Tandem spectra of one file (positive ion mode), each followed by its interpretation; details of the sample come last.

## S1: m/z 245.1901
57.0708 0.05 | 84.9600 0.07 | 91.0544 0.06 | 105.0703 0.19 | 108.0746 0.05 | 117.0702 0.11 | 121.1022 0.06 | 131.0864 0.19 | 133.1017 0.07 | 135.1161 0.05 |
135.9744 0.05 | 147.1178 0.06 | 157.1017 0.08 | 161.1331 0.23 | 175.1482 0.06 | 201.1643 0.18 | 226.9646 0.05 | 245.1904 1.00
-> Ion formula C17H25O+; adduct and structure open. Confidence 1.00. RT = 348 s.
Chance of each structure for C17H26O2 [M+H-H2O]+: 5-(4-hexylphenyl)pentanoic acid, CCCCCCc1ccc(CCCCC(=O)O)cc1 0.06; 6-(4-pentylphenyl)hexanoic acid, CCCCCc1ccc(CCCCCC(=O)O)cc1 0.05; none of these 0.89
Fragment ions: 57.0708: C4H9+; 91.0544: C7H7+; 105.0703: C8H9+; 117.0702: C9H9+; 121.1022: C9H13+; 131.0864: C10H11+; 133.1017: C10H13+; 135.1161: C10H15+; 147.1178: C11H15+ (C6H10O lost); 157.1017: C12H13+ (C5H12O lost); 161.1331: C12H17+ (C5H8O lost); 175.1482: C13H19+ (C4H6O lost); 201.1643: C15H21+ (C2H4O lost); 245.1904: C17H25O+ precursor

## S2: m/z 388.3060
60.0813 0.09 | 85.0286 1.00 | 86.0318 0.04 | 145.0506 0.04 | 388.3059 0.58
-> acylcarnitine; CAR 14:0;O; C21H41NO5; [M+H]+. The places of the oxygens and of any double bond are not determined. RT = 319 s.
Fragment ions: 60.0813: C3H10N+; 85.0286: C4H5O2+; 145.0506: C6H9O4+; 388.3059: C21H42NO5+ precursor

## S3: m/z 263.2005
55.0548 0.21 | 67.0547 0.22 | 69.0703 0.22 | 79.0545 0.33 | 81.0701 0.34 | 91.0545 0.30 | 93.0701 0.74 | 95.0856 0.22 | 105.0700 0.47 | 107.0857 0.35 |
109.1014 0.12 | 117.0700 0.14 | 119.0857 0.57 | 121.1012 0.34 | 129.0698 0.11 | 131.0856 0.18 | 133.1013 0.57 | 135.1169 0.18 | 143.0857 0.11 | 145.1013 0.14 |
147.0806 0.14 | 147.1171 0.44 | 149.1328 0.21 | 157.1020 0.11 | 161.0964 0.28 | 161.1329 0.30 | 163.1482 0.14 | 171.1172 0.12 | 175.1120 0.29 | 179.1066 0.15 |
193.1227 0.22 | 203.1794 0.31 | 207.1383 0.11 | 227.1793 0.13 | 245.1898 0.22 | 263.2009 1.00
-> Ion formula C17H27O2+; adduct and structure open. Confidence 1.00. RT = 346 s.
Fragment ions: 55.0548: C4H7+; 67.0547: C5H7+; 69.0703: C5H9+; 79.0545: C6H7+; 81.0701: C6H9+; 91.0545: C7H7+; 93.0701: C7H9+; 95.0856: C7H11+; 105.0700: C8H9+; 107.0857: C8H11+; 109.1014: C8H13+; 117.0700: C9H9+; 119.0857: C9H11+; 121.1012: C9H13+; 129.0698: C10H9+; 131.0856: C10H11+; 133.1013: C10H13+; 135.1169: C10H15+; 143.0857: C11H11+; 145.1013: C11H13+; 147.0806: C10H11O+; 147.1171: C11H15+; 149.1328: C11H17+; 161.0964: C11H13O+; 161.1329: C12H17+; 163.1482: C12H19+; 175.1120: C12H15O+ (C5H12O lost); 179.1066: C11H15O2+ (C6H12 lost); 193.1227: C12H17O2+ (C5H10 lost); 203.1794: C15H23+ (C2H4O2 lost); 207.1383: C13H19O2+ (C4H8 lost); 227.1793: C17H23+ (2 H2O lost); 245.1898: C17H25O+ (H2O lost); 263.2009: C17H27O2+ precursor

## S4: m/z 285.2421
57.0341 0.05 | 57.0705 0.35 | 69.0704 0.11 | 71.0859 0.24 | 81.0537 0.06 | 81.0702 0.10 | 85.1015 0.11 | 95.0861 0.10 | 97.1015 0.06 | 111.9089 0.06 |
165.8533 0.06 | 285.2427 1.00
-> Ion formula C17H33O3+; adduct and structure open. Confidence 1.00. RT = 345 s.
Fragment ions: 57.0341: C3H5O+; 57.0705: C4H9+; 69.0704: C5H9+; 71.0859: C5H11+; 81.0702: C6H9+; 85.1015: C6H13+; 95.0861: C7H11+; 97.1015: C7H13+; 285.2427: C17H33O3+ precursor

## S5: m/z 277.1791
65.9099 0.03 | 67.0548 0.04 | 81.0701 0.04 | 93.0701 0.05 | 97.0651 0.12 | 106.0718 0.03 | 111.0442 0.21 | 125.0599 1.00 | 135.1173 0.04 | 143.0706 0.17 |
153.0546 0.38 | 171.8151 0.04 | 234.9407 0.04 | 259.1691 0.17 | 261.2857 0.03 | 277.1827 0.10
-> Ion formula C17H25O3+; adduct and structure open. Confidence 0.98. RT = 355 s.
Fragment ions: 67.0548: C5H7+; 93.0701: C7H9+; 97.0651: C6H9O+; 111.0442: C6H7O2+; 125.0599: C7H9O2+; 143.0706: C7H11O3+; 153.0546: C8H9O3+; 259.1691: C17H23O2+ (H2O lost); 277.1827: C17H25O3+ precursor

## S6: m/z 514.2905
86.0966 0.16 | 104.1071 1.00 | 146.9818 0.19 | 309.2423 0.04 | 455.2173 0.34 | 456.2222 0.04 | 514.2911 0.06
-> [M+Na]+ of LPC 16:2, C24H46NO7P. Confidence 0.99. RT = 330 s.
Fragment ions: 86.0966: C5H12N+; 104.1071: C5H14NO+; 146.9818: C2H5NaO4P+; 455.2173: C21H37NaO7P+ (C3H9N lost); 514.2911: C24H46NNaO7P+ precursor

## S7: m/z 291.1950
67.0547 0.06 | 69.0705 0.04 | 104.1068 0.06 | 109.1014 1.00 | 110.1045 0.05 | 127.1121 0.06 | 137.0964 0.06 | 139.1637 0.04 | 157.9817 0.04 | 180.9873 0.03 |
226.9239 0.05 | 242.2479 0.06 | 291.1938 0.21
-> Ion formula C18H27O3+; adduct and structure open. Confidence 0.98. RT = 310 s.
Fragment ions: 67.0547: C5H7+; 109.1014: C8H13+; 127.1121: C8H15O+; 137.0964: C9H13O+; 291.1938: C18H27O3+ precursor

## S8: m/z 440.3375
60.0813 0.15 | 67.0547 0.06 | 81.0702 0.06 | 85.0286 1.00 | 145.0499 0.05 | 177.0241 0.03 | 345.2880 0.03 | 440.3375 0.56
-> CAR 18:2;O, C25H45NO5, [M+H]+; acylcarnitine by its class-specific fragments. RT = 348 s.
Fragment ions: 60.0813: C3H10N+; 67.0547: C5H7+; 81.0702: C6H9+; 85.0286: C4H5O2+; 145.0499: C6H9O4+; 440.3375: C25H46NO5+ precursor

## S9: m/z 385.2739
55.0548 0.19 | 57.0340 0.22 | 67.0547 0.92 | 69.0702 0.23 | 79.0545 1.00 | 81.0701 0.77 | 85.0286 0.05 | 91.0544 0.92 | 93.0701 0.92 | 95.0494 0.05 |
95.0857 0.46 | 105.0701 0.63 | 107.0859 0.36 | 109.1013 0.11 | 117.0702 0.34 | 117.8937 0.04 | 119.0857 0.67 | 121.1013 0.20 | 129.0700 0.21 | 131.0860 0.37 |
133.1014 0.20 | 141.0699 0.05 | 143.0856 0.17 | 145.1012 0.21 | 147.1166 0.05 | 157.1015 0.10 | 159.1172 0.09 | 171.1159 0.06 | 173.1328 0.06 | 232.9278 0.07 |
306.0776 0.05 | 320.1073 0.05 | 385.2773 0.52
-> Unknown. RT = 356 s

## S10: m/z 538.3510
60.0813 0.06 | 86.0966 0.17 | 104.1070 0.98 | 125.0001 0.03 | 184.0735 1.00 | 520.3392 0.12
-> [M+H]+ of LPC 18:1;O, C26H52NO8P. Confidence 0.91. RT = 306 s.
Fragment ions: 60.0813: C3H10N+; 86.0966: C5H12N+; 104.1070: C5H14NO+; 184.0735: C5H15NO4P+; 520.3392: C26H51NO7P+ (H2O lost)

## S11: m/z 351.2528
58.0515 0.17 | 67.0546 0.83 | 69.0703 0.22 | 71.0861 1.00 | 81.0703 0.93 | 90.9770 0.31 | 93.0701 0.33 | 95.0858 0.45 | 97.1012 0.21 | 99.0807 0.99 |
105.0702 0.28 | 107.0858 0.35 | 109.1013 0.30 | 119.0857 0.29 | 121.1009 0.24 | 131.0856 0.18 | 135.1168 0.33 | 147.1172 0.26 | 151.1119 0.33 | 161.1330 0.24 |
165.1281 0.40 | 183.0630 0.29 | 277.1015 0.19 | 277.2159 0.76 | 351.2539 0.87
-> Ion formula C21H35O4+; adduct and structure open. Confidence 1.00. RT = 313 s.
Fragment ions: 67.0546: C5H7+; 69.0703: C5H9+; 71.0861: C5H11+; 81.0703: C6H9+; 93.0701: C7H9+; 95.0858: C7H11+; 97.1012: C7H13+; 99.0807: C6H11O+; 105.0702: C8H9+; 107.0858: C8H11+; 109.1013: C8H13+; 119.0857: C9H11+; 121.1009: C9H13+; 131.0856: C10H11+; 135.1168: C10H15+; 147.1172: C11H15+; 151.1119: C10H15O+; 161.1330: C12H17+; 165.1281: C11H17O+; 277.2159: C18H29O2+ (C3H6O2 lost); 351.2539: C21H35O4+ precursor

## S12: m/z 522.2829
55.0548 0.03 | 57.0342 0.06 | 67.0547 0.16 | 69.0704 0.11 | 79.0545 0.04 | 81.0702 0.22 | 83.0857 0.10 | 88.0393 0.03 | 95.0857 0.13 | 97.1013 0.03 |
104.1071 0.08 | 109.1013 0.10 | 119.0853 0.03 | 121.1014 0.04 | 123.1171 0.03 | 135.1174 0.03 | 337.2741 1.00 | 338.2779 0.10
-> Ion formula C24H45NO9P+; adduct and structure open. Confidence 0.99. RT = 349 s.
Fragment ions: 57.0342: C3H5O+; 67.0547: C5H7+; 69.0704: C5H9+; 81.0702: C6H9+; 83.0857: C6H11+; 95.0857: C7H11+; 104.1071: C5H14NO+; 109.1013: C8H13+; 337.2741: C21H37O3+

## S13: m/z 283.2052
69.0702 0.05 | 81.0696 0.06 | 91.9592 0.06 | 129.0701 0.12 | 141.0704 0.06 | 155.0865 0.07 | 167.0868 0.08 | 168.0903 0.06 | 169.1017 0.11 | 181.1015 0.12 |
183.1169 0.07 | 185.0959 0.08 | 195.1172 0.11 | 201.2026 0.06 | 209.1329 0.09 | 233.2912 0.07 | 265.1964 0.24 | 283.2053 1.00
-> Ion formula C20H27O+; adduct and structure open. Confidence 0.96. RT = 352 s.
Fragment ions: 69.0702: C5H9+; 81.0696: C6H9+; 129.0701: C10H9+; 141.0704: C11H9+; 155.0865: C12H11+; 169.1017: C13H13+; 181.1015: C14H13+; 183.1169: C14H15+; 185.0959: C13H13O+ (C7H14 lost); 195.1172: C15H15+ (C5H12O lost); 209.1329: C16H17+ (C4H10O lost); 265.1964: C20H25+ (H2O lost); 283.2053: C20H27O+ precursor

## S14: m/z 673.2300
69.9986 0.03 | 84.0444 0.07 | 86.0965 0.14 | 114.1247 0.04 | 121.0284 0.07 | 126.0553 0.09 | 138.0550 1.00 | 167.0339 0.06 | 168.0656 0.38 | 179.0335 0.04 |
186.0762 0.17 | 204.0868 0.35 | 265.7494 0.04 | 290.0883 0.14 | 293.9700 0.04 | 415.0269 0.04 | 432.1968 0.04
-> Ion formula C25H41N2O19+; adduct and structure open. Confidence 1.00. RT = 307 s.
Chance of each structure for C25H42N2O20 [M+H-H2O]+: beta-Neup5Gc-(2->6)-Galp-(1->4)-GlcpNAc, CC(=O)NC1C(O)OC(CO)C(OC2OC(COC3(C(=O)O)CC(O)C(NC(=O)CO)C(C(O)C(O)CO)O3)C(O)C(O)C2O)C1O 0.09; alpha-Neup5Gc-(2->3)-Galp-(1->4)-GlcNAcp, CC(=O)NC1C(O)OC(CO)C(OC2OC(CO)C(O)C(OC3(C(=O)O)CC(O)C(NC(=O)CO)C(C(O)C(O)CO)O3)C2O)C1O 0.04; none of these 0.87
Fragment ions: 84.0444: C4H6NO+; 86.0965: C5H12N+; 121.0284: C7H5O2+; 126.0553: C6H8NO2+; 138.0550: C7H8NO2+; 167.0339: C8H7O4+; 168.0656: C8H10NO3+; 179.0335: C9H7O4+; 186.0762: C8H12NO4+; 204.0868: C8H14NO5+; 290.0883: C11H16NO8+

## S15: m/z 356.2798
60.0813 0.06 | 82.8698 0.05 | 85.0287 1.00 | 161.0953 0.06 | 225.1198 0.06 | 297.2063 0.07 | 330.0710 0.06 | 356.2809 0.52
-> Lipid: CAR 13:1 (C20H37NO4, [M+H]+). RT = 320 s.
Fragment ions: 60.0813: C3H10N+; 85.0287: C4H5O2+; 161.0953: C11H13O+; 297.2063: C17H29O4+ (C3H9N lost); 356.2809: C20H38NO4+ precursor

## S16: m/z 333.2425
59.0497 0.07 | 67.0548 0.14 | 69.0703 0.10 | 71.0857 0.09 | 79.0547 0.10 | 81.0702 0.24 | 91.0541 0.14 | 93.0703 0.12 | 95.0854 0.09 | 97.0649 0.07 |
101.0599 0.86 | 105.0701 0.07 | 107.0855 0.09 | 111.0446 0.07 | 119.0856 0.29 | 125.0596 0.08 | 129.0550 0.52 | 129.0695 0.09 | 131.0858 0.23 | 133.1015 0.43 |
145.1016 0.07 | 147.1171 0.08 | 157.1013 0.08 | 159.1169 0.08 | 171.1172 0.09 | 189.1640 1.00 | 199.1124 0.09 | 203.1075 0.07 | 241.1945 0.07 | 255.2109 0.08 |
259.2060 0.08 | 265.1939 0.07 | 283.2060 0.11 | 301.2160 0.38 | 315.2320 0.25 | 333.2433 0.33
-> Ion formula C21H33O3+; adduct and structure open. Confidence 1.00. RT = 359 s.
Fragment ions: 59.0497: C3H7O+; 67.0548: C5H7+; 69.0703: C5H9+; 71.0857: C5H11+; 79.0547: C6H7+; 81.0702: C6H9+; 91.0541: C7H7+; 93.0703: C7H9+; 95.0854: C7H11+; 97.0649: C6H9O+; 101.0599: C5H9O2+; 105.0701: C8H9+; 107.0855: C8H11+; 111.0446: C6H7O2+; 119.0856: C9H11+; 125.0596: C7H9O2+; 129.0550: C6H9O3+; 129.0695: C10H9+; 131.0858: C10H11+; 133.1015: C10H13+; 145.1016: C11H13+; 147.1171: C11H15+; 157.1013: C12H13+; 159.1169: C12H15+; 171.1172: C13H15+; 189.1640: C14H21+; 203.1075: C13H15O2+; 241.1945: C18H25+ (C3H8O3 lost); 255.2109: C19H27+ (C2H6O3 lost); 259.2060: C18H27O+ (C3H6O2 lost); 283.2060: C20H27O+ (CH6O2 lost); 301.2160: C20H29O2+ (CH4O lost); 315.2320: C21H31O2+ (H2O lost); 333.2433: C21H33O3+ precursor

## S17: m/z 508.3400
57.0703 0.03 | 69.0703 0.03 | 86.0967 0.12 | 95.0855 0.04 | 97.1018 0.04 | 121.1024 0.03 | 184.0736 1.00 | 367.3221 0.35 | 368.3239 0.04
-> Ion formula C25H51NO7P+; adduct and structure open. Confidence 0.99. RT = 359 s.
Fragment ions: 86.0967: C5H12N+; 95.0855: C7H11+; 184.0736: C5H15NO4P+; 367.3221: C23H43O3+

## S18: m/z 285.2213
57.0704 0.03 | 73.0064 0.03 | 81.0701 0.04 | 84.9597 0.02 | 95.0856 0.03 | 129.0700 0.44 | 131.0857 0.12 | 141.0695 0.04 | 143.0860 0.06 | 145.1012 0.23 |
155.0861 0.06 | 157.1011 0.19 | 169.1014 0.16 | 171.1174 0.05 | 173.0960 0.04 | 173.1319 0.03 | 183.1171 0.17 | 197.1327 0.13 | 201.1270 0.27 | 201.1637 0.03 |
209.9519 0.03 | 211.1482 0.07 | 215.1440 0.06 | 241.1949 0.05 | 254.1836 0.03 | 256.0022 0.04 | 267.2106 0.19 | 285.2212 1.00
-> Ion formula C20H29O+; adduct and structure open. Confidence 1.00. RT = 350 s.
Fragment ions: 57.0704: C4H9+; 81.0701: C6H9+; 95.0856: C7H11+; 129.0700: C10H9+; 131.0857: C10H11+; 141.0695: C11H9+; 143.0860: C11H11+; 145.1012: C11H13+; 155.0861: C12H11+; 157.1011: C12H13+; 169.1014: C13H13+; 171.1174: C13H15+; 173.0960: C12H13O+; 173.1319: C13H17+; 183.1171: C14H15+; 197.1327: C15H17+ (C5H12O lost); 201.1270: C14H17O+ (C6H12 lost); 201.1637: C15H21+ (C5H8O lost); 211.1482: C16H19+ (C4H10O lost); 215.1440: C15H19O+ (C5H10 lost); 241.1949: C18H25+ (C2H4O lost); 267.2106: C20H27+ (H2O lost); 285.2212: C20H29O+ precursor

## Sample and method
Organism: Mus musculus
Mass spectrometer: Q Exactive
Preparation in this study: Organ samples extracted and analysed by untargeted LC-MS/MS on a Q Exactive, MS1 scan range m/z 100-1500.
Run details: sex: female
Study: ABX 3D Mouse Plates 22-28
Tags: 3DMouse
